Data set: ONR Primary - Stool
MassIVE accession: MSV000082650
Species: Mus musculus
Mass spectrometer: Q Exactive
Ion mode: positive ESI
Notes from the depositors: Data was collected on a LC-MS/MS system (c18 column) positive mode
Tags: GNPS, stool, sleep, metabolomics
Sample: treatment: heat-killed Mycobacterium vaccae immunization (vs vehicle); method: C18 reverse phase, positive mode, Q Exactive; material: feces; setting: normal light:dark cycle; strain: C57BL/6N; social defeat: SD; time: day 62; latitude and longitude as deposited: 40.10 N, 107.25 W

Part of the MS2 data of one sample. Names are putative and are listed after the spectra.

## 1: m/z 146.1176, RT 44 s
72.081 (80, C4H10N+ loss of C3H6O2), 84.081 (45, C5H10N+ loss of C2H6O2), 86.097 (100, C5H12N+ loss of C2H4O2), 100.022 (15), 100.112 (21, C6H14N+ loss of CH2O2), 112.112 (22), 119.049 (14), 128.951 (23), 130.086 (14, C6H12NO2+ loss of CH4), 146.118 (14, C7H16NO2+ (precursor))
## 2: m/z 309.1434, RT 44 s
60.056 (14), 70.065 (26, C4H8N+), 84.081 (46, C5H10N+), 88.039 (14, C3H6NO2+), 130.087 (15, C6H12NO2+), 132.081 (43, C9H10N+), 146.060 (44, C9H8NO+), 178.072 (10, C6H12NO5+), 188.070 (65, C11H10NO2+), 309.146 (100, C15H21N2O5+ (precursor))
## 3: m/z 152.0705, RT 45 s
79.054 (7, C6H7+ loss of C2H3NO2), 81.070 (6, C6H9+ loss of C2HNO2), 96.081 (8, C6H10N+ loss of C2O2), 106.065 (7, C7H8N+ loss of CH2O2), 107.049 (9, C7H7O+ loss of CH3NO), 110.035 (8), 110.060 (28, C6H8NO+ loss of C2H2O), 124.076 (64, C7H10NO+ loss of CO), 134.060 (48, C8H8NO+ loss of H2O), 152.071 (100, C8H10NO2+ (precursor))

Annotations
1 (146.1176): Ion formula C7H16NO2+; adduct and structure open. Class: Carboxylic acids and derivatives.
2 (309.1434): C15H21N2O5+; most likely C15H20N2O5 as [M+H]+. No structure assigned.
3 (152.0705): Ion formula C8H10NO2+; adduct and structure open.
